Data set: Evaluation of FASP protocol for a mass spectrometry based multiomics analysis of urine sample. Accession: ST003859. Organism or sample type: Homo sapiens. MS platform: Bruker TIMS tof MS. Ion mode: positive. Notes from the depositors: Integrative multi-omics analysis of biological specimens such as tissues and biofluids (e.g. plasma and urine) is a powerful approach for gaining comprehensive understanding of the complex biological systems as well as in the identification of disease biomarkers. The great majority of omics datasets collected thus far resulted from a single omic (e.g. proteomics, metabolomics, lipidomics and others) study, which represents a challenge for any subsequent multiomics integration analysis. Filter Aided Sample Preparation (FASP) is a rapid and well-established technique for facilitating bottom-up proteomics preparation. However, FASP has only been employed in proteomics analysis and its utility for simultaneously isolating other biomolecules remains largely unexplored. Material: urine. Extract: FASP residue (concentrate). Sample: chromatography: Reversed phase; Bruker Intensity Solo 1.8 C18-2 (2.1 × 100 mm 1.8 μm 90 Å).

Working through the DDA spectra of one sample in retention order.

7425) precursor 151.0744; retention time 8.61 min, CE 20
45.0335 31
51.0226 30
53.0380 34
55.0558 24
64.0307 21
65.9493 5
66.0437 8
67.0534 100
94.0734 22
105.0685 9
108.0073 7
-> Best ion formula, uncertain: C9H11O2+. Estimated probability 0.89.
Peaks:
- 45.0335 = C2H5O+
- 51.0226 = C4H3+
- 53.0380 = C4H5+ (loss of C5H6O2)
- 64.0307 = C5H4+•
- 67.0534 = C5H7+ (loss of C4H4O2)

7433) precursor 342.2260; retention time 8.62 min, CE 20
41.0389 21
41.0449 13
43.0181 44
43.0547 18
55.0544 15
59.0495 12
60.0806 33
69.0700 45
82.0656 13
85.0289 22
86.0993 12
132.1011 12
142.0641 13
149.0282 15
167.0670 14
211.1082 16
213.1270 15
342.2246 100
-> CAR 11:2;O, C18H31NO5, [M+H]+; acylcarnitine by its class-specific fragments.
Peaks:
- 41.0389 = C3H5+
- 43.0181 = C2H3O+
- 43.0547 = C3H7+
- 55.0544 = C4H7+
- 59.0495 = C3H7O+
- 60.0806 = C3H10N+
- 69.0700 = C5H9+
- 82.0656 = C5H8N+
- 85.0289 = C4H5O2+
- 132.1011 = C6H14NO2+
- 142.0641 = C10H8N+
- 213.1270 = C15H17O+
- 342.2246 = precursor

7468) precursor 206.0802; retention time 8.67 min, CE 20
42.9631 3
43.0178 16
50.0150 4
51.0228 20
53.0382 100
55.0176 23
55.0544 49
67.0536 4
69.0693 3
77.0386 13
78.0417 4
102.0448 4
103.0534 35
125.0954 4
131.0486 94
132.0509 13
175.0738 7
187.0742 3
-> The ion is C11H12NO3+. Estimated probability 0.99.
Peaks:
- 43.0178 = C2H3O+
- 51.0228 = C4H3+
- 53.0382 = C4H5+
- 55.0176 = C3H3O+
- 55.0544 = C4H7+
- 67.0536 = C5H7+
- 77.0386 = C6H5+
- 103.0534 = C8H7+
- 131.0486 = C9H7O+ (loss of C2H5NO2)

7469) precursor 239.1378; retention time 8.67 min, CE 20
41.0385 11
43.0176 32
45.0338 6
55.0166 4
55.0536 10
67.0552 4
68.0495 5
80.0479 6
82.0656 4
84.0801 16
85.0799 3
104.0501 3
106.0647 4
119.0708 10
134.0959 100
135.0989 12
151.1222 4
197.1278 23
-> Ion C12H19N2O3+, likely [M+H]+ of C12H18N2O3; structure open. Class: Carboxylic acids and derivatives. Estimated probability 0.92.
Structure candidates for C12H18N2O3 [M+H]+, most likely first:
- CC(=O)NC(CCCCn1cccc1)C(=O)O (in silico) (12%)
- CC(=O)c1cccn1CCCCC(N)C(=O)O (in silico) (7%)
- none of these (81%)
Peaks:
- 41.0385 = C3H5+
- 43.0176 = C2H3O+
- 45.0338 = C2H5O+
- 55.0536 = C4H7+
- 68.0495 = C4H6N+
- 84.0801 = C5H10N+
- 106.0647 = C7H8N+
- 134.0959 = C9H12N+
- 151.1222 = C9H15N2+ (loss of C3H4O3)
- 197.1278 = C10H17N2O2+ (loss of C2H2O)

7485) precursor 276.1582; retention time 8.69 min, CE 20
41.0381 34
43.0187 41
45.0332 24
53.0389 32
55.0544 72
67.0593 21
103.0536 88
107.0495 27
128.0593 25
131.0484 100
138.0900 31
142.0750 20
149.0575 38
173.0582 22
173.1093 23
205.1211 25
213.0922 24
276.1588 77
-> The ion is C16H22NO3+. Estimated probability 0.98.
Structure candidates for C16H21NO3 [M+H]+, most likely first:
- rolipram, COc1ccc(C2CNC(=O)C2)cc1OC1CCCC1 (32%)
- none of these (68%)
Peaks:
- 41.0381 = C3H5+
- 45.0332 = C2H5O+
- 53.0389 = C4H5+
- 55.0544 = C4H7+
- 103.0536 = C8H7+
- 107.0495 = C7H7O+
- 131.0484 = C9H7O+
- 138.0900 = C8H12NO+
- 173.0582 = C11H9O2+
- 205.1211 = C13H17O2+ (loss of C3H5NO)
- 276.1588 = precursor

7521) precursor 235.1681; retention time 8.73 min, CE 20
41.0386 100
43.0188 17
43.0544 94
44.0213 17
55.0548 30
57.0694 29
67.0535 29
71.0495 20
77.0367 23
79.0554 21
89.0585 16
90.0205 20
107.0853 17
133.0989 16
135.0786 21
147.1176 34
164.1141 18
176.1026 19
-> The ion is C15H23O2+. Estimated probability 0.98.
Peaks:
- 41.0386 = C3H5+
- 43.0544 = C3H7+
- 55.0548 = C4H7+
- 57.0694 = C4H9+
- 67.0535 = C5H7+
- 71.0495 = C4H7O+
- 107.0853 = C8H11+

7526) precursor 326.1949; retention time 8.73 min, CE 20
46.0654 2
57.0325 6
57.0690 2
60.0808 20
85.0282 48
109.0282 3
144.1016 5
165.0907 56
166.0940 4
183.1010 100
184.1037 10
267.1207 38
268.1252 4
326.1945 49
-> Fragments are those of a acylcarnitine. Mass fits CAR 10:3;O, C17H27NO5, as [M+H]+.
Peaks:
- 57.0325 = C3H5O+
- 60.0808 = C3H10N+
- 85.0282 = C4H5O2+
- 144.1016 = C7H14NO2+
- 165.0907 = C10H13O2+
- 183.1010 = C10H15O3+
- 267.1207 = C14H19O5+ (loss of C3H9N)
- 326.1945 = precursor

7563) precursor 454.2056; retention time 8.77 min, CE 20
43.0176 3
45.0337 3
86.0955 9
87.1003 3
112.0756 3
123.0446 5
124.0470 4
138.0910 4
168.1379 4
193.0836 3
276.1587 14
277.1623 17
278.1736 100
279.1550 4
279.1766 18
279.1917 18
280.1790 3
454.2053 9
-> Ion C22H32NO9+, likely [M+H]+ of C22H31NO9; structure open. Class: Organooxygen compounds. Estimated probability 0.95.
Structure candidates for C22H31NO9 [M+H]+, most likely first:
- O=C(O)C1OC(Oc2cc(CCCCC(=O)N3CCCCC3)ccc2O)C(O)C(O)C1O (in silico) (10%)
- O=C(O)C1OC(Oc2ccc(CCCCC(=O)N3CCCCC3)cc2O)C(O)C(O)C1O (in silico) (7%)
- none of these (83%)
Peaks:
- 86.0955 = C5H12N+
- 168.1379 = C10H18NO+
- 276.1587 = C16H22NO3+
- 278.1736 = C16H24NO3+
- 454.2053 = precursor

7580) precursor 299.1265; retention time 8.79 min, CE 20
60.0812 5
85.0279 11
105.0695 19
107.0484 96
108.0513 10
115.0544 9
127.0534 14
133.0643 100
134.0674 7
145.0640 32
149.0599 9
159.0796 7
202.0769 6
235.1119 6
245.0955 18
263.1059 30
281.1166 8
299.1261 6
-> Tentative: Enterolactone (C18H18O4, [M+H]+), O=C1OCC(Cc2cccc(O)c2)C1Cc1cccc(O)c1, or a close isomer. Class: Furanoid lignans.
Peaks:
- 105.0695 = C8H9+
- 107.0484 = C7H7O+
- 133.0643 = C9H9O+
- 145.0640 = C10H9O+
- 149.0599 = C9H9O2+
- 159.0796 = C11H11O+
- 245.0955 = C18H13O+ (loss of 3 H2O)
- 263.1059 = C18H15O2+ (loss of 2 H2O)
- 281.1166 = C18H17O3+ (loss of H2O)
- 299.1261 = precursor

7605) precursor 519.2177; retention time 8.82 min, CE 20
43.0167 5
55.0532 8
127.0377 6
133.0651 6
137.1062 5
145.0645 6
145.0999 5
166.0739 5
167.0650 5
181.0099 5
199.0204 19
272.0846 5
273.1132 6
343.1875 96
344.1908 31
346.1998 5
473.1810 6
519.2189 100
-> The ion is C25H36NaO10+. Estimated probability 0.90.
Peaks:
- 43.0167 = C2H3O+
- 55.0532 = C4H7+
- 127.0377 = C6H7O3+
- 133.0651 = C9H9O+
- 145.0645 = C10H9O+
- 145.0999 = C11H13+
- 181.0099 = C6H6NaO5+
- 199.0204 = C6H8NaO6+
- 343.1875 = C19H28NaO4+
- 519.2189 = precursor

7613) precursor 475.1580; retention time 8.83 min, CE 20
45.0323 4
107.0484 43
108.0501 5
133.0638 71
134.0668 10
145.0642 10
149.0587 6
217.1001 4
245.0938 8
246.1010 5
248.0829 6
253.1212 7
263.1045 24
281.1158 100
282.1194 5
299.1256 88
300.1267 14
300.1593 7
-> Ion C24H27O10+, likely [M+H]+ of C24H26O10; structure open. Class: Lignan glycosides. Estimated probability 0.95.
Structure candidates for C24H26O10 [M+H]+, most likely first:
- Enterolactone 3''-glucuronide, O=C1OCC(Cc2cccc(OC3OC(C(=O)O)C(O)C(O)C3O)c2)C1Cc1cccc(O)c1 (36%)
- Enterolactone 3'-glucuronide, O=C1OCC(Cc2cccc(O)c2)C1Cc1cccc(OC2OC(C(=O)O)C(O)C(O)C2O)c1 (32%)
- none of these (32%)
Peaks:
- 45.0323 = C2H5O+
- 107.0484 = C7H7O+
- 133.0638 = C9H9O+
- 145.0642 = C10H9O+
- 149.0587 = C9H9O2+
- 217.1001 = C17H13+
- 253.1212 = C17H17O2+
- 281.1158 = C18H17O3+
- 299.1256 = C18H19O4+

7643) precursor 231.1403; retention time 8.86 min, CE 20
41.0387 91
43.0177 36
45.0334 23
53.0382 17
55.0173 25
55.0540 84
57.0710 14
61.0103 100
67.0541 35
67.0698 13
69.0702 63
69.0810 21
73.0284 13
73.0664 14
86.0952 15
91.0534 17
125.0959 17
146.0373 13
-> The ion is best explained as C12H23O2S+.
Peaks:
- 41.0387 = C3H5+
- 43.0177 = C2H3O+
- 45.0334 = C2H5O+
- 53.0382 = C4H5+
- 55.0173 = C3H3O+
- 55.0540 = C4H7+
- 61.0103 = C2H5S+
- 67.0541 = C5H7+
- 69.0702 = C5H9+
- 73.0284 = C3H5O2+
- 91.0534 = C7H7+
- 125.0959 = C8H13O+

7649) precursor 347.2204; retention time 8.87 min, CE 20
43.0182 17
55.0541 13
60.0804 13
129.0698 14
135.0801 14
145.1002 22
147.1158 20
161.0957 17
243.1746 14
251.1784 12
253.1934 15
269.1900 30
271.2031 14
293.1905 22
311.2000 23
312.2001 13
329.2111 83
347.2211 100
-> Ion C21H31O4+, likely [M+H]+ of C21H30O4; structure open. Class: Steroids and steroid derivatives. Estimated probability 0.92.
Structure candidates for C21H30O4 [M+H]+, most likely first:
- 21-Deoxycortisol, CC(=O)C1(O)CCC2C3CCC4=CC(=O)CCC4(C)C3C(O)CC21C (30%)
- CC12CCCC=C1CCC1C2C(=O)CC2(C)C1CCC2(O)C(=O)CO (20%)
- CC(=O)C1(O)CCC2C3CCC4=CC(=O)CC(O)C4(C)C3CCC21C (14%)
- none of these (36%)
Peaks:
- 43.0182 = C2H3O+
- 55.0541 = C4H7+
- 129.0698 = C10H9+
- 135.0801 = C9H11O+
- 145.1002 = C11H13+
- 147.1158 = C11H15+
- 161.0957 = C11H13O+
- 251.1784 = C19H23+ (loss of C2H8O4)
- 253.1934 = C19H25+ (loss of C2H6O4)
- 269.1900 = C19H25O+ (loss of C2H6O3)
- 311.2000 = C21H27O2+ (loss of 2 H2O)
- 329.2111 = C21H29O3+ (loss of H2O)
- 347.2211 = precursor

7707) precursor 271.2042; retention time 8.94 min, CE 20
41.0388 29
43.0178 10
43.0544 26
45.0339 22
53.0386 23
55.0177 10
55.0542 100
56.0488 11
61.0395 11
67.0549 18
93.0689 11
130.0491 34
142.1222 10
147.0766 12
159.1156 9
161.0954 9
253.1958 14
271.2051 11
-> The ion is C19H27O+. May be an in-source fragment. Estimated probability 0.97.
Peaks:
- 41.0388 = C3H5+
- 43.0178 = C2H3O+
- 43.0544 = C3H7+
- 45.0339 = C2H5O+
- 53.0386 = C4H5+
- 55.0177 = C3H3O+
- 55.0542 = C4H7+
- 67.0549 = C5H7+
- 93.0689 = C7H9+
- 159.1156 = C12H15+
- 161.0954 = C11H13O+
- 271.2051 = precursor

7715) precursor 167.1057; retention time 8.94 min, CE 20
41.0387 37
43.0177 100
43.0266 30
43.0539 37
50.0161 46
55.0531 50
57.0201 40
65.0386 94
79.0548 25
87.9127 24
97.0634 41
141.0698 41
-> The ion is C10H15O2+. Estimated probability 0.94.
Peaks:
- 41.0387 = C3H5+
- 43.0177 = C2H3O+
- 43.0539 = C3H7+
- 55.0531 = C4H7+
- 65.0386 = C5H5+
- 79.0548 = C6H7+ (loss of C4H8O2)

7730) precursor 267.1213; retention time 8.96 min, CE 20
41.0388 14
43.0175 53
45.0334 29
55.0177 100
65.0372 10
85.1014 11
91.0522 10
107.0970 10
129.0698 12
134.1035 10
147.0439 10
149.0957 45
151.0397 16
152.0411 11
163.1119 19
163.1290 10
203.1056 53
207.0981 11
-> The ion is C14H19O5+. Estimated probability 0.93.
Peaks:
- 41.0388 = C3H5+
- 43.0175 = C2H3O+
- 45.0334 = C2H5O+
- 55.0177 = C3H3O+
- 85.1014 = C6H13+
- 129.0698 = C10H9+
- 147.0439 = C9H7O2+
- 149.0957 = C10H13O+
- 163.1119 = C11H15O+
- 203.1056 = C13H15O2+ (loss of CH2O2 + H2O)

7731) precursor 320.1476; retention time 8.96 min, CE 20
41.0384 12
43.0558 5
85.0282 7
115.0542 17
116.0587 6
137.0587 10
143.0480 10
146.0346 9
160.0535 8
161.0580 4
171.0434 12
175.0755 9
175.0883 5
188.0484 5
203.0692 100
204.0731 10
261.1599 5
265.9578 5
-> The ion is C17H22NO5+. Estimated probability 0.96.
Peaks:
- 41.0384 = C3H5+
- 85.0282 = C4H5O2+
- 115.0542 = C9H7+
- 137.0587 = C8H9O2+
- 143.0480 = C10H7O+
- 171.0434 = C11H7O2+
- 175.0755 = C11H11O2+
- 203.0692 = C12H11O3+

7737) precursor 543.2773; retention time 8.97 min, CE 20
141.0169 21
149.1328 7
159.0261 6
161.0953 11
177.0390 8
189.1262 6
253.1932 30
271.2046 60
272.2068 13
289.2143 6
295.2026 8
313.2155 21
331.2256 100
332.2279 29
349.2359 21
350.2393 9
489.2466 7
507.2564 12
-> Ion C27H43O11+, likely [M+H]+ of C27H42O11; structure open. Class: Steroids and steroid derivatives. Estimated probability 0.90.
Structure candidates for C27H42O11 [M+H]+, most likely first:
- CC12CCC(OC3OC(C(=O)O)C(O)C(O)C3O)CC1CCC1C2C(=O)CC2(C)C1CCC2(O)C(O)CO (16%)
- Cortolone-3-glucuronide, CC12CC(OC3OC(C(=O)O)C(O)C(O)C3O)CCC1CCC1C2C(=O)CC2(C)C1CCC2(O)C(O)CO (7%)
- CC12CCC(O)CC1CCC1C2C(O)CC2(C)C1CCC2(O)C(=O)COC1OC(C(=O)O)C(O)C(O)C1O (4%)
- none of these (73%)
Peaks:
- 141.0169 = C6H5O4+
- 149.1328 = C11H17+
- 161.0953 = C11H13O+
- 177.0390 = C6H9O6+
- 189.1262 = C13H17O+
- 253.1932 = C19H25+
- 271.2046 = C19H27O+
- 289.2143 = C19H29O2+
- 313.2155 = C21H29O2+
- 331.2256 = C21H31O3+
- 349.2359 = C21H33O4+
- 489.2466 = C27H37O8+ (loss of 3 H2O)
- 507.2564 = C27H39O9+ (loss of 2 H2O)

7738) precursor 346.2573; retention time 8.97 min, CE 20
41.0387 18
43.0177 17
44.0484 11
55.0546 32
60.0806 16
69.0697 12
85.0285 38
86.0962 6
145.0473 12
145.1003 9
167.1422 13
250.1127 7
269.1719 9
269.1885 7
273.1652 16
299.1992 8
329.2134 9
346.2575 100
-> Lipid: CAR 11:0;O (C18H35NO5, [M+H]+).
Peaks:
- 41.0387 = C3H5+
- 43.0177 = C2H3O+
- 44.0484 = C2H6N+
- 55.0546 = C4H7+
- 60.0806 = C3H10N+
- 69.0697 = C5H9+
- 85.0285 = C4H5O2+
- 86.0962 = C5H12N+
- 145.1003 = C11H13+
- 167.1422 = C11H19O+
- 346.2575 = precursor

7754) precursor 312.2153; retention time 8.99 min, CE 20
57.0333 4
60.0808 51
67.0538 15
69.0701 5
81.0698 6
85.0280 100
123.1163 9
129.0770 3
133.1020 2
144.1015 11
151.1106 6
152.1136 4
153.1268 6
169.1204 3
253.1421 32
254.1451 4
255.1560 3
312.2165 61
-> [M+H]+ of CAR 10:2, C17H29NO4 (rule-based lipid annotation).
Peaks:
- 60.0808 = C3H10N+
- 67.0538 = C5H7+
- 69.0701 = C5H9+
- 81.0698 = C6H9+
- 85.0280 = C4H5O2+
- 123.1163 = C9H15+
- 144.1015 = C7H14NO2+
- 151.1106 = C10H15O+
- 153.1268 = C10H17O+
- 253.1421 = C14H21O4+ (loss of C3H9N)
- 312.2165 = precursor

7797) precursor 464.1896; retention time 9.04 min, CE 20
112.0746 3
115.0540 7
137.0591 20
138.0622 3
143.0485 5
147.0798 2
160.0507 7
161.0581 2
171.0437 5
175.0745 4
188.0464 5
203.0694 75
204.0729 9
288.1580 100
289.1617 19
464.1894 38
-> Ion C23H30NO9+, likely [M+H]+ of C23H29NO9; structure open. Class: Organooxygen compounds. Estimated probability 0.96.
Structure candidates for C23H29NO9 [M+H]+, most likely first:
- COc1cc(C=CC=CC(=O)N2CCCCC2)ccc1OC1OC(C(=O)O)C(O)C(O)C1O (in silico) (21%)
- COc1ccc(C=CC=CC(=O)N2CCCCC2)cc1OC1OC(C(=O)O)C(O)C(O)C1O (in silico) (3%)
- none of these (76%)
Peaks:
- 115.0540 = C9H7+
- 137.0591 = C8H9O2+
- 143.0485 = C10H7O+
- 171.0437 = C11H7O2+
- 175.0745 = C11H11O2+
- 203.0694 = C12H11O3+
- 288.1580 = C17H22NO3+
- 464.1894 = precursor

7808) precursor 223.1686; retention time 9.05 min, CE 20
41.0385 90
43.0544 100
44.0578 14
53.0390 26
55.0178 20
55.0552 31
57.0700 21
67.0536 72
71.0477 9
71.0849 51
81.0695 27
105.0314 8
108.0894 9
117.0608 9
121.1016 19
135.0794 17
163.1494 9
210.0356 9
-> The ion is C14H23O2+. Estimated probability 0.97.
Peaks:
- 41.0385 = C3H5+
- 43.0544 = C3H7+
- 53.0390 = C4H5+
- 55.0178 = C3H3O+
- 57.0700 = C4H9+
- 67.0536 = C5H7+
- 71.0849 = C5H11+
- 81.0695 = C6H9+
- 121.1016 = C9H13+
- 135.0794 = C9H11O+ (loss of C5H12O)

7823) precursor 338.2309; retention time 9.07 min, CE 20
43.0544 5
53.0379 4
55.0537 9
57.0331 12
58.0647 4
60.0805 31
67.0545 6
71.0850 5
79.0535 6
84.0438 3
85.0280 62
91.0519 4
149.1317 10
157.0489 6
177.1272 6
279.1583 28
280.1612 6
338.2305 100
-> Lipid: CAR 12:3 (C19H31NO4, [M+H]+).
Peaks:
- 43.0544 = C3H7+
- 53.0379 = C4H5+
- 55.0537 = C4H7+
- 57.0331 = C3H5O+
- 58.0647 = C3H8N+
- 60.0805 = C3H10N+
- 67.0545 = C5H7+
- 71.0850 = C5H11+
- 79.0535 = C6H7+
- 84.0438 = C4H6NO+
- 85.0280 = C4H5O2+
- 149.1317 = C11H17+
- 157.0489 = C7H9O4+
- 177.1272 = C12H17O+
- 279.1583 = C16H23O4+ (loss of C3H9N)
- 338.2305 = precursor

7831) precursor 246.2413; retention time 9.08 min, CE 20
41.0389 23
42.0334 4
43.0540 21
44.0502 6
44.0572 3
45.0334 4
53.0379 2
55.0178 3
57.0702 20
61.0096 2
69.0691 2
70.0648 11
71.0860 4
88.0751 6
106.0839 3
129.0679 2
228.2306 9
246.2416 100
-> Ion C14H32NO2+, likely [M+H]+ of C14H31NO2; structure open. Estimated probability 0.75.
Structure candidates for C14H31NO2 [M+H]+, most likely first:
- 2-[decyl(2-hydroxyethyl)amino]ethanol, CCCCCCCCCCN(CCO)CCO (10%)
- none of these (90%)
Peaks:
- 41.0389 = C3H5+
- 42.0334 = C2H4N+
- 43.0540 = C3H7+
- 44.0502 = C2H6N+
- 45.0334 = C2H5O+
- 53.0379 = C4H5+
- 55.0178 = C3H3O+
- 57.0702 = C4H9+
- 69.0691 = C5H9+
- 70.0648 = C4H8N+
- 71.0860 = C5H11+
- 88.0751 = C4H10NO+
- 228.2306 = C14H30NO+ (loss of H2O)
- 246.2416 = precursor

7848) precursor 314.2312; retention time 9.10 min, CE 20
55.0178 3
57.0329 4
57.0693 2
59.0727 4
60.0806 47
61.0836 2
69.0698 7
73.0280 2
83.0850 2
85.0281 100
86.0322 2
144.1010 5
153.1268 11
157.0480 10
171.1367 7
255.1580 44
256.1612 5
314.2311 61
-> CAR 10:1, C17H31NO4, [M+H]+; acylcarnitine by its class-specific fragments.
Peaks:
- 57.0329 = C3H5O+
- 60.0806 = C3H10N+
- 69.0698 = C5H9+
- 85.0281 = C4H5O2+
- 144.1010 = C7H14NO2+
- 153.1268 = C10H17O+
- 157.0480 = C7H9O4+
- 171.1367 = C10H19O2+
- 255.1580 = C14H23O4+ (loss of C3H9N)
- 314.2311 = precursor

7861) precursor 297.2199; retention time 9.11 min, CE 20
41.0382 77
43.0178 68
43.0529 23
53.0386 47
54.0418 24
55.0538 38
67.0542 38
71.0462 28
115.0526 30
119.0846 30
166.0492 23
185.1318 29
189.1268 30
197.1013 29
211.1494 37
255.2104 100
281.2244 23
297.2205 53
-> Best ion formula, uncertain: C21H29O+. Estimated probability 0.85.
Peaks:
- 41.0382 = C3H5+
- 43.0178 = C2H3O+
- 53.0386 = C4H5+
- 55.0538 = C4H7+
- 67.0542 = C5H7+
- 119.0846 = C9H11+
- 185.1318 = C14H17+
- 189.1268 = C13H17O+
- 255.2104 = C19H27+ (loss of C2H2O)
- 297.2205 = precursor

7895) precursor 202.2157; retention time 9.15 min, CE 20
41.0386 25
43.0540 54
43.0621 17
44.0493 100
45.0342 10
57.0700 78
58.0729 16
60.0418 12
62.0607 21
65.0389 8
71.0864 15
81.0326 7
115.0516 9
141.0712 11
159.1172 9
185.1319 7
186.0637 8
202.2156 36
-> Ion C12H28NO+, likely [M+H]+ of C12H27NO; structure open. Estimated probability 0.94.
Peaks:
- 41.0386 = C3H5+
- 43.0540 = C3H7+
- 44.0493 = C2H6N+
- 45.0342 = C2H5O+
- 57.0700 = C4H9+
- 62.0607 = C2H8NO+
- 202.2156 = precursor

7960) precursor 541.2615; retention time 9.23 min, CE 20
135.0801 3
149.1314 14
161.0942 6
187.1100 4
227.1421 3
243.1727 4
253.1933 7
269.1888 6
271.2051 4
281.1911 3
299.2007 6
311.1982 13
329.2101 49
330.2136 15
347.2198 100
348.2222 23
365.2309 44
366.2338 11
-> Ion C27H41O11+, likely [M+H]+ of C27H40O11; structure open. Class: Steroids and steroid derivatives. Estimated probability 0.95.
Structure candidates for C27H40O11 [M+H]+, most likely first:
- CC12CCC(OC3OC(C(=O)O)C(O)C(O)C3O)CC1CCC1C2C(=O)CC2(C)C1CCC2(O)C(=O)CO (39%)
- CC12CCC(O)CC1CCC1C2C(=O)CC2(C)C1CCC2(O)C(=O)COC1OC(C(=O)O)C(O)C(O)C1O (25%)
- none of these (36%)
Peaks:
- 149.1314 = C11H17+
- 187.1100 = C13H15O+
- 243.1727 = C17H23O+
- 253.1933 = C19H25+
- 269.1888 = C19H25O+
- 271.2051 = C19H27O+
- 311.1982 = C21H27O2+
- 329.2101 = C21H29O3+
- 347.2198 = C21H31O4+
- 365.2309 = C21H33O5+

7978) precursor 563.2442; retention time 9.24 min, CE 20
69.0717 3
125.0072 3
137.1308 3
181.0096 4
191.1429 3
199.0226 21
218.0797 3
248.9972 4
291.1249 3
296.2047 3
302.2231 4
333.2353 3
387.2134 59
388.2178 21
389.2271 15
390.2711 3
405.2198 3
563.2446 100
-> The ion is C27H40NaO11+. Estimated probability 0.92.
Peaks:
- 125.0072 = C2H5O6+
- 181.0096 = C6H6NaO5+
- 191.1429 = C13H19O+
- 199.0226 = C8H7O6+
- 387.2134 = C21H32NaO5+
- 389.2271 = C21H34NaO5+
- 563.2446 = precursor
